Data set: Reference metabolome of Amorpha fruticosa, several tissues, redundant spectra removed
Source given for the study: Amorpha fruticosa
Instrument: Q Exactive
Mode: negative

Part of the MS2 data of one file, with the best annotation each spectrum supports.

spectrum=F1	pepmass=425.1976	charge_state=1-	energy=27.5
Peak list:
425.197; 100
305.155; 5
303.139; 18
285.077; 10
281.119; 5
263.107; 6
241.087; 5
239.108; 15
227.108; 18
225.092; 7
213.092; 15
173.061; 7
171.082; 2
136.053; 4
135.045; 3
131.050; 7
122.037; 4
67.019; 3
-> C25H29O6-; most likely C25H30O6 as [M-H]-. No structure assigned.

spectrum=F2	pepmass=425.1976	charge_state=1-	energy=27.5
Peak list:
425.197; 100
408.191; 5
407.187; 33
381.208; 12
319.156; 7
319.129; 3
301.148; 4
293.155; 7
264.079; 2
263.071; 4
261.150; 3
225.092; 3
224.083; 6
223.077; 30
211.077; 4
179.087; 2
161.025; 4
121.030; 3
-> C25H29O6-; most likely C25H30O6 as [M-H]-. No structure assigned. Class: Stilbenes.
Candidates for C25H30O6 [M-H]-, with the chance of each: CC(=CCc1c(O)cc(C=Cc2ccccc2)c(C(=O)O)c1O)CCC(O)C(C)(C)O (in silico) 0.18; not listed 0.82

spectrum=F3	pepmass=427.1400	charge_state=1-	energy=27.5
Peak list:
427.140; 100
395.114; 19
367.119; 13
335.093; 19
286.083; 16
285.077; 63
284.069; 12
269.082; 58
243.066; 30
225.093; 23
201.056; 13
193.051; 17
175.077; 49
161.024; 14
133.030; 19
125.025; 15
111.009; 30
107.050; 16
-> Ion formula C23H23O8-; adduct and structure open.

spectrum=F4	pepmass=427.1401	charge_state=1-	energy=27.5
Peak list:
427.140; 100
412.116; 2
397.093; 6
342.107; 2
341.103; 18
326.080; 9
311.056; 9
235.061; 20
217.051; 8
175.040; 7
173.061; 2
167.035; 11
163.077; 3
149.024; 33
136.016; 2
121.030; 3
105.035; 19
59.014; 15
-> Ion formula C23H23O8-; adduct and structure open.

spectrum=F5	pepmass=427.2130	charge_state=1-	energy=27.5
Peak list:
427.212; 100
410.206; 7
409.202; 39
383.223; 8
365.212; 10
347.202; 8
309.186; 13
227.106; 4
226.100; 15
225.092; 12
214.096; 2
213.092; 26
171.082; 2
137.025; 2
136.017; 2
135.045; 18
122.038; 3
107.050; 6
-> C25H31O6-; most likely C25H32O6 as [M-H]-. No structure assigned.
Candidates for C25H32O6 [M-H]-, with the chance of each: CC(=CCc1c(O)cc(CCc2ccccc2)c(C(=O)O)c1O)CCCC(C)(O)CO (in silico) 0.07; CC(=CCc1c(O)cc(CCc2ccccc2)c(C(=O)O)c1O)CCC(O)C(C)(C)O (in silico) 0.07; not listed 0.86

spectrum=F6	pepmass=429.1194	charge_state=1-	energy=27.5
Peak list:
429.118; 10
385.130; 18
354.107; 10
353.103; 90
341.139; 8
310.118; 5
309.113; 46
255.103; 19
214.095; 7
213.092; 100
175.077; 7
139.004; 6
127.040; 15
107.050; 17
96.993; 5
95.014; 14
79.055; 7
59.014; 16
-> Best ion formula, uncertain: C22H21O9-.

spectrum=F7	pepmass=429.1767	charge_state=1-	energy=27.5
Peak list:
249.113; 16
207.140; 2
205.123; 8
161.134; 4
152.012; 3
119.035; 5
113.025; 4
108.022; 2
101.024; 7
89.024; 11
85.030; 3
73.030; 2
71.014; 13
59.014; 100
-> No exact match. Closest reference: 12:4+3O fatty acyl hexoside, O=C(O)CC1CCC(=O)C1CC=CCCOC1OC(CO)C(O)C(O)C1O ([M-H]- 387.1661), shifted by +42.0106 (+C2H2O). 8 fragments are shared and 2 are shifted. That gives C20H30O10 ([M-H]-). Most simply an acetyl group added, position undetermined.

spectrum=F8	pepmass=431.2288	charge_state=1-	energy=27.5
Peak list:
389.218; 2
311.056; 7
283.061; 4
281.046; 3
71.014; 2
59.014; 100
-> Ion formula C21H35O9-; adduct and structure open.

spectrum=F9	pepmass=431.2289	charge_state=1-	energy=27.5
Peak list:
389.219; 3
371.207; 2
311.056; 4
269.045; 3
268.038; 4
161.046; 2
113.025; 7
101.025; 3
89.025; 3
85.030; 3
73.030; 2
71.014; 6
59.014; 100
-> Ion formula C21H35O9-; adduct and structure open.

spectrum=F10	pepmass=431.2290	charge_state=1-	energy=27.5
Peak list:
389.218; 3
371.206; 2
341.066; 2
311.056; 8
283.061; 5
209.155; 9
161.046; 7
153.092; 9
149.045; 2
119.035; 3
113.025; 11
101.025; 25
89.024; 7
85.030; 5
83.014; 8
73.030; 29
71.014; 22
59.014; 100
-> Ion formula C21H35O9-; adduct and structure open.

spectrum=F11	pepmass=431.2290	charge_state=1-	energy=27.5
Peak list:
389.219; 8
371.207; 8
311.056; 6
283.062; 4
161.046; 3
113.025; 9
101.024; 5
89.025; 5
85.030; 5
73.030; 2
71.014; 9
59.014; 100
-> Ion formula C21H35O9-; adduct and structure open.

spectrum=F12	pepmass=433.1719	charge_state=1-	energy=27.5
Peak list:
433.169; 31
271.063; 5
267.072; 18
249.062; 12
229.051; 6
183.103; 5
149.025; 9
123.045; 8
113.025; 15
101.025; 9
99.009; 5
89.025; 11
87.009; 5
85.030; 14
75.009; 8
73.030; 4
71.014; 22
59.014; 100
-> C19H29O11-; most likely C19H30O11 as [M-H]-. No structure assigned.

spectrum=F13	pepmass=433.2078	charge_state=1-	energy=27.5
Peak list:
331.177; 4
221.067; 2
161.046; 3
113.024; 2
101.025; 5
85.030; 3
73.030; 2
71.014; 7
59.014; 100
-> Ion formula C20H33O10-; adduct and structure open.

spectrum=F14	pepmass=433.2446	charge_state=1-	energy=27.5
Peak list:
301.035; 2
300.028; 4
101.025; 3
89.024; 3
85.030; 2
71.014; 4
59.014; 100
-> Ion formula C21H37O9-; adduct and structure open.

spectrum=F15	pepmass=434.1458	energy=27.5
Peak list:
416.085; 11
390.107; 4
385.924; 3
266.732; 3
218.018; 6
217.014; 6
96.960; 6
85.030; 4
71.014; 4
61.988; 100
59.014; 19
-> Not annotated.

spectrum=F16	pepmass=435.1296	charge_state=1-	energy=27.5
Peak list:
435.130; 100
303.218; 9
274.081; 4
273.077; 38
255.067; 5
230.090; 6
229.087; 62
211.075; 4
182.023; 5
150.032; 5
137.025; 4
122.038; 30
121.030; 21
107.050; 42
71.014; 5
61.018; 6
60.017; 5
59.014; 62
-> C21H23O10-; most likely C21H24O10 as [M-H]-. No structure assigned. Class: Stilbenes.
Candidates for C21H24O10 [M-H]-, with the chance of each: O=C(O)c1c(O)cccc1CCc1ccc(O)c(OC2OC(CO)C(O)C(O)C2O)c1 0.20; not listed 0.80

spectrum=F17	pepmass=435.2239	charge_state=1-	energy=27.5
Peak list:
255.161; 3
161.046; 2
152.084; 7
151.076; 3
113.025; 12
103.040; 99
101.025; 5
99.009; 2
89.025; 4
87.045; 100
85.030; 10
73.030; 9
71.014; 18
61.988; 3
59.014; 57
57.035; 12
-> C20H35O10-; most likely C20H36O10 as [M-H]-. No structure assigned.

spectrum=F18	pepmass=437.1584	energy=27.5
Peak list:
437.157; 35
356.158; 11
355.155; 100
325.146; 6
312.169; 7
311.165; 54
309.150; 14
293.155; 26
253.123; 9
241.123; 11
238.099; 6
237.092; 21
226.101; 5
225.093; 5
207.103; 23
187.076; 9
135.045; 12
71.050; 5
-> Unknown.

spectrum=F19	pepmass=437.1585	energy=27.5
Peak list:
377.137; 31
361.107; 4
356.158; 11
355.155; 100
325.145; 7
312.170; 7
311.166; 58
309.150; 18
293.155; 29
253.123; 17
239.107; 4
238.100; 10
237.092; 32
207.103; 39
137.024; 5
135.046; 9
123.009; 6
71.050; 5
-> Not annotated.

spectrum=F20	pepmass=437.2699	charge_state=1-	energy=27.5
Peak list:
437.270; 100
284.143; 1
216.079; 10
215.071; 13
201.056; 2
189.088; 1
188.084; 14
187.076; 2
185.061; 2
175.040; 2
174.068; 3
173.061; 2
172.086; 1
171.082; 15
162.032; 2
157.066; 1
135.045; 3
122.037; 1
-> C28H37O4-; most likely C28H38O4 as [M-H]-. No structure assigned.

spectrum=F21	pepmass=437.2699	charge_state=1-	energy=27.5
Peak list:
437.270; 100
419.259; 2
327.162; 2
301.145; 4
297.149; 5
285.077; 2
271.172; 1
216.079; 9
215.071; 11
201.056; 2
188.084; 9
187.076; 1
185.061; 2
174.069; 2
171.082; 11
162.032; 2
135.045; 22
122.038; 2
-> C28H37O4-; most likely C28H38O4 as [M-H]-. No structure assigned.

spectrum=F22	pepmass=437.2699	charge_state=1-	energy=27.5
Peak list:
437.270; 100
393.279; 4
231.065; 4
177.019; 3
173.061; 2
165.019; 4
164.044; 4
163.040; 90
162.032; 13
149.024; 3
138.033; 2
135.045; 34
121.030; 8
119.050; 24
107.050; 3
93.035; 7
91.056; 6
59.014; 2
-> C28H37O4-; most likely C28H38O4 as [M-H]-. No structure assigned.

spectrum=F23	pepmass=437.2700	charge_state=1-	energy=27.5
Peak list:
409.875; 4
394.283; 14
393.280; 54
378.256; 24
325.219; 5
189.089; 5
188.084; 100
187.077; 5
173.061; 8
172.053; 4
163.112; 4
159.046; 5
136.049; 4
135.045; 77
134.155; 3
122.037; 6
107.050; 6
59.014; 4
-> C28H37O4-; most likely C28H38O4 as [M-H]-. No structure assigned.
Candidates for C28H38O4 [M-H]-, with the chance of each: C=C(C)C(C)CCC(=CCCC(C)=CCCC1(C)C=Cc2cc(O)cc(C)c2O1)C(=O)O 0.09; CC(C)=CCCC(C)=CCCC(C)=CCCC1(C)C=Cc2cc(O)cc(CC(=O)O)c2O1 0.08; not listed 0.83

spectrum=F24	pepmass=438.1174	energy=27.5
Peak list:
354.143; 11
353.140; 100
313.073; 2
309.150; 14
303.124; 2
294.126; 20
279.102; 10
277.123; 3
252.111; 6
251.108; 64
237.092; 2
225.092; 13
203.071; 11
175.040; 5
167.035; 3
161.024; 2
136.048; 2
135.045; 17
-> No annotation.

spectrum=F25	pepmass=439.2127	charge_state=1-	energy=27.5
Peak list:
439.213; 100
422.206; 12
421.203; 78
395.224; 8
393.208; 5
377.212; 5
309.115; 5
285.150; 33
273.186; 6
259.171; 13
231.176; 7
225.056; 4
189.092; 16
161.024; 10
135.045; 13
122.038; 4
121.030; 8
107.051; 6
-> Ion formula C26H31O6-; adduct and structure open.

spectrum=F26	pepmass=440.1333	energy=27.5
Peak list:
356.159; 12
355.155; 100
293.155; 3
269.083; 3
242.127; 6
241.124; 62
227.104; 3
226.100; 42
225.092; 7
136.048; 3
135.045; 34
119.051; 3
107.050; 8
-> No annotation.

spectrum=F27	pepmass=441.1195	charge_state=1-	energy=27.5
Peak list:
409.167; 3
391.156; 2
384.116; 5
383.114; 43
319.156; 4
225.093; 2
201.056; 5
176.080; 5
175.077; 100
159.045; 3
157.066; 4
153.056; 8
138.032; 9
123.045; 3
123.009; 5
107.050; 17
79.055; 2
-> Best ion formula, uncertain: C23H21O9-.

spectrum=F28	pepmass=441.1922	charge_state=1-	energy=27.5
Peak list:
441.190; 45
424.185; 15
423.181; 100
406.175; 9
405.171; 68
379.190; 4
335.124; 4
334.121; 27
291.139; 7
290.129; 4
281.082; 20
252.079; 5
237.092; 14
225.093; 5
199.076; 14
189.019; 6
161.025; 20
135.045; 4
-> C25H29O7-; most likely C25H30O7 as [M-H]-. No structure assigned.

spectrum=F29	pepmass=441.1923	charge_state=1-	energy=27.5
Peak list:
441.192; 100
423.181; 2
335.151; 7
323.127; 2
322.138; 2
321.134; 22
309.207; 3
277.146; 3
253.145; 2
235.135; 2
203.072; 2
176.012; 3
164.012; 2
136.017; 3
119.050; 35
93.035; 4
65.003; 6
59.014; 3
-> Ion formula C25H29O7-; adduct and structure open.
